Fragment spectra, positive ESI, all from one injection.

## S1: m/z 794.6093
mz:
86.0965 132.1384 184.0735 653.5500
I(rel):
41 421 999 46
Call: Level 3: PC O-38:5 | C46H84NO7P | [M+H]+.
Annotated peaks: m/z 86.0965 C5H12N+ | m/z 132.1384 C7H18NO+ | m/z 184.0735 C5H15NO4P+

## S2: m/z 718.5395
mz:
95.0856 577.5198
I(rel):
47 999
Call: phosphatidylethanolamine; PE 34:1; C39H76NO8P; [M+H]+.
Annotated peaks: m/z 95.0856 C7H11+ | m/z 577.5198 C37H69O4+

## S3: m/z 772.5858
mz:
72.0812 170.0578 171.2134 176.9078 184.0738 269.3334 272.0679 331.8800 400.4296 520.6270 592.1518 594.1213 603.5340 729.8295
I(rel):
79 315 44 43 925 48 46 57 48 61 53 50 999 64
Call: Composition C43H83NO8P+; not identified further. Likely class: Glycerophospholipids.
Annotated peaks: m/z 72.0812 C4H10N+ | m/z 170.0578 C4H13NO4P+ | m/z 184.0738 C5H15NO4P+ | m/z 272.0679 C11H15NO5P+ | m/z 603.5340 C39H71O4+

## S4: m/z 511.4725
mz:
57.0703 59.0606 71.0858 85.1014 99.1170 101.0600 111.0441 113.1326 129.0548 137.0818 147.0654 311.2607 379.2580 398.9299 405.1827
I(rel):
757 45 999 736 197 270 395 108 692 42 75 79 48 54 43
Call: Composition C32H63O4+; not identified further. Likely class: Fatty Acyls.
Annotated peaks: m/z 57.0703 C4H9+ | m/z 71.0858 C5H11+ | m/z 85.1014 C6H13+ | m/z 99.1170 C7H15+ | m/z 101.0600 C5H9O2+ | m/z 111.0441 C6H7O2+ | m/z 113.1326 C8H17+ | m/z 129.0548 C6H9O3+ | m/z 137.0818 C5H13O4+ | m/z 147.0654 C6H11O4+

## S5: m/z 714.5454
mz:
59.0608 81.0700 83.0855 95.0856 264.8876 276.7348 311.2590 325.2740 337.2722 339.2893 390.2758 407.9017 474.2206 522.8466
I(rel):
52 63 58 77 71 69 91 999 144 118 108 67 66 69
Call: Composition C40H77NO7P+; not identified further. Likely class: Glycerophospholipids.
Annotated peaks: m/z 81.0700 C6H9+ | m/z 83.0855 C6H11+ | m/z 95.0856 C7H11+ | m/z 311.2590 C19H35O3+ | m/z 325.2740 C20H37O3+ | m/z 339.2893 C21H39O3+ | m/z 390.2758 C20H41NO4P+

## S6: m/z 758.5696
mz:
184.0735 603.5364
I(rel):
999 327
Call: phosphatidylcholine; PC 34:2; C42H80NO8P; [M+H]+.
Annotated peaks: m/z 184.0735 C5H15NO4P+ | m/z 603.5364 C39H71O4+

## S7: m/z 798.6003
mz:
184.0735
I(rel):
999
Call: C45H85NO8P+; most likely C45H84NO8P as [M+H]+. No structure assigned. Likely class: Glycerophospholipids.
Annotated peaks: m/z 184.0735 C5H15NO4P+

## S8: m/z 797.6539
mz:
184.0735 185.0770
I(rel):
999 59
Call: Composition C46H90N2O6P+; not identified further. Likely class: Sphingolipids.
Annotated peaks: m/z 184.0735 C5H15NO4P+

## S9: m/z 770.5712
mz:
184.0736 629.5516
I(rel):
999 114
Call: Composition C43H81NO8P+; not identified further. Likely class: Glycerophospholipids.
Annotated peaks: m/z 184.0736 C5H15NO4P+ | m/z 629.5516 C41H73O4+

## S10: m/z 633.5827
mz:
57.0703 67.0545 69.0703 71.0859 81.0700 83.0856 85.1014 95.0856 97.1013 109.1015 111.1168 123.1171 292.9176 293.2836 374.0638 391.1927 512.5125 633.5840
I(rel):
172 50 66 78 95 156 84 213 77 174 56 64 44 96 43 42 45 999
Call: Ion formula probably C41H77O4+. Likely class: Glycerolipids.
Annotated peaks: m/z 57.0703 C4H9+ | m/z 67.0545 C5H7+ | m/z 69.0703 C5H9+ | m/z 71.0859 C5H11+ | m/z 81.0700 C6H9+ | m/z 83.0856 C6H11+ | m/z 85.1014 C6H13+ | m/z 95.0856 C7H11+ | m/z 97.1013 C7H13+ | m/z 109.1015 C8H13+ | m/z 111.1168 C8H15+ | m/z 123.1171 C9H15+ | m/z 293.2836 C20H37O+ | m/z 633.5840 precursor

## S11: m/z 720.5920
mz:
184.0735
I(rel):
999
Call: Composition C40H83NO7P+; not identified further.
Annotated peaks: m/z 184.0735 C5H15NO4P+

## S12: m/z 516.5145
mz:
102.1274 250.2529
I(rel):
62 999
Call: Composition C35H66NO+; not identified further.
Annotated peaks: m/z 102.1274 C6H16N+ | m/z 250.2529 C17H32N+

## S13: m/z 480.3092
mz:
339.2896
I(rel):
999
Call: Composition C23H47NO7P+; not identified further. Likely class: Glycerophospholipids.
Annotated peaks: m/z 339.2896 C21H39O3+

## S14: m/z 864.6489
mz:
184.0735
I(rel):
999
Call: [M+H]+ of PC 42:5, C50H90NO8P (rule-based lipid annotation).
Annotated peaks: m/z 184.0735 C5H15NO4P+

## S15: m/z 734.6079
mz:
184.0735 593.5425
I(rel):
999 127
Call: [M+H]+ of PC O-33:0, C41H84NO7P (rule-based lipid annotation).
Annotated peaks: m/z 184.0735 C5H15NO4P+

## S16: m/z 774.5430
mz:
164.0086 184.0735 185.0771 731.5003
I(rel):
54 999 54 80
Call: Composition C43H78NNaO7P+; not identified further. Likely class: Glycerophospholipids. This ion alone may not settle the call.
Annotated peaks: m/z 164.0086 C2H8NNaO4P+ | m/z 731.5003 C41H73NaO7P+ (C2H5N lost)

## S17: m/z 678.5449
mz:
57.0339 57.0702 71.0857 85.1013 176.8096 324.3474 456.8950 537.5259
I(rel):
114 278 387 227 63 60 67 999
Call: Composition C37H77NO7P+; not identified further. Likely class: Glycerophospholipids.
Annotated peaks: m/z 57.0339 C3H5O+ | m/z 57.0702 C4H9+ | m/z 71.0857 C5H11+ | m/z 85.1013 C6H13+ | m/z 537.5259 C35H69O3+

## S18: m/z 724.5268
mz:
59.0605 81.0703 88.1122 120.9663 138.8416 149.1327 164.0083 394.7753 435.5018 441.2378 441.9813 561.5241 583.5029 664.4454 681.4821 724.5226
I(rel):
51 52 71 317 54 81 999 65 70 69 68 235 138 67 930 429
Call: [M+Na]+ of PE O-34:2, C39H76NO7P. This ion alone may not settle the call.
Annotated peaks: m/z 81.0703 C6H9+ | m/z 88.1122 C5H14N+ | m/z 149.1327 C11H17+ | m/z 164.0083 C2H8NNaO4P+ | m/z 441.2378 C21H39NaO6P+ | m/z 681.4821 C37H71NaO7P+ (C2H5N lost) | m/z 724.5226 precursor

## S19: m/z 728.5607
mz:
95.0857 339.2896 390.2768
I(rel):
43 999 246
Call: Composition C41H79NO7P+; not identified further. Likely class: Glycerophospholipids.
Annotated peaks: m/z 95.0857 C7H11+ | m/z 339.2896 C21H39O3+ | m/z 390.2768 C20H41NO4P+

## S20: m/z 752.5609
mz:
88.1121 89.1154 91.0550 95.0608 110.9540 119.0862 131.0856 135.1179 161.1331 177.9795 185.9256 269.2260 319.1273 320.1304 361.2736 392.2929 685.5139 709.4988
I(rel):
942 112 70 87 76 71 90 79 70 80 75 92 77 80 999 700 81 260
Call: Composition C43H79NO7P+; not identified further. Likely class: Glycerophospholipids.
Annotated peaks: m/z 88.1121 C5H14N+ | m/z 91.0550 C7H7+ | m/z 119.0862 C9H11+ | m/z 131.0856 C10H11+ | m/z 135.1179 C10H15+ | m/z 161.1331 C12H17+ | m/z 269.2260 C20H29+ | m/z 361.2736 C23H37O3+ | m/z 392.2929 C20H43NO4P+

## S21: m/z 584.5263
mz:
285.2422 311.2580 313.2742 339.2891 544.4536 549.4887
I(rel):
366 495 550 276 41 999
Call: diacylglycerol; DG 32:1; C35H66O5; [M+NH4]+.
Annotated peaks: m/z 285.2422 C17H33O3+ | m/z 311.2580 C19H35O3+ | m/z 313.2742 C19H37O3+ | m/z 339.2891 C21H39O3+ | m/z 549.4887 C35H65O4+ (H2O + NH3 lost)

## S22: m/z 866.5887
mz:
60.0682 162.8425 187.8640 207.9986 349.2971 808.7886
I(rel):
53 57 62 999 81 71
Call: [M+Na]+ of PS 40:2, C46H86NO10P. This ion alone may not settle the call.
Annotated peaks: m/z 207.9986 C3H8NNaO6P+

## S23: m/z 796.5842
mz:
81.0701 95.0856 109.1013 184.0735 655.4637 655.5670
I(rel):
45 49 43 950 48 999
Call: Composition C45H83NO8P+; not identified further. Likely class: Glycerophospholipids.
Annotated peaks: m/z 81.0701 C6H9+ | m/z 95.0856 C7H11+ | m/z 109.1013 C8H13+ | m/z 184.0735 C5H15NO4P+ | m/z 655.5670 C43H75O4+

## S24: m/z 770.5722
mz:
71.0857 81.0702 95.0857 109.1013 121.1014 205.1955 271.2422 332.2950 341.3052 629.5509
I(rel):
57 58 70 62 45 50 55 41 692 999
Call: phosphatidylethanolamine; PE 38:3; C43H80NO8P; [M+H]+.
Annotated peaks: m/z 71.0857 C5H11+ | m/z 81.0702 C6H9+ | m/z 95.0857 C7H11+ | m/z 109.1013 C8H13+ | m/z 121.1014 C9H13+ | m/z 205.1955 C15H25+ | m/z 271.2422 C20H31+ | m/z 332.2950 C22H38NO+ | m/z 341.3052 C21H41O3+ | m/z 629.5509 C41H73O4+

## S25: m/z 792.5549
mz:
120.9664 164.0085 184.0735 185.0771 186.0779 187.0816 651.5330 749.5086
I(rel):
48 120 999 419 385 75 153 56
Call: Composition C43H80NNaO8P+; not identified further. Likely class: Glycerophospholipids. This ion alone may not settle the call.
Annotated peaks: m/z 164.0085 C2H8NNaO4P+ | m/z 651.5330 C41H72NaO4+ | m/z 749.5086 C41H75NaO8P+ (C2H5N lost)

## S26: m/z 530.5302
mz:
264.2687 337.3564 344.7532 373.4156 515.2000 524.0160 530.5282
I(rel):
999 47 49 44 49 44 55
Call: Composition C36H68NO+; not identified further.
Annotated peaks: m/z 264.2687 C18H34N+ | m/z 530.5282 precursor

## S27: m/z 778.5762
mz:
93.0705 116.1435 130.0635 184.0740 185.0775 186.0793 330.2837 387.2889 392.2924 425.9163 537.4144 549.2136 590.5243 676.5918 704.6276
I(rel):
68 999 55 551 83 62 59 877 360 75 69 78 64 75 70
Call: Composition C45H81NO7P+; not identified further. Likely class: Glycerophospholipids.
Annotated peaks: m/z 93.0705 C7H9+ | m/z 116.1435 C7H18N+ | m/z 184.0740 C5H15NO4P+ | m/z 387.2889 C25H39O3+ | m/z 392.2924 C20H43NO4P+

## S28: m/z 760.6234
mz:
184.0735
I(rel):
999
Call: [M+H]+ of PC O-35:1, C43H86NO7P.
Annotated peaks: m/z 184.0735 C5H15NO4P+

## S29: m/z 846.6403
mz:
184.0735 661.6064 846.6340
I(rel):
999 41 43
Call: Level 3: PC O-42:7 | C50H88NO7P | [M+H]+.
Annotated peaks: m/z 184.0735 C5H15NO4P+ | m/z 846.6340 precursor

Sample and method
Sample origin: Homo sapiens
MS platform: Thermo Q Exactive Orbitrap
Study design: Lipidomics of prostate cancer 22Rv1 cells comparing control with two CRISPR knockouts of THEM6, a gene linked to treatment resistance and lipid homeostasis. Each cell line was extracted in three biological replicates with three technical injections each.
Material: prostate cancer cells
Genotype: THEM6 knockout 1 (CRISPR)
Strain: 22Rv1
Extract: butanol-methanol 1:1
This injection: condition: 22rv1_T6_KO1
Dataset: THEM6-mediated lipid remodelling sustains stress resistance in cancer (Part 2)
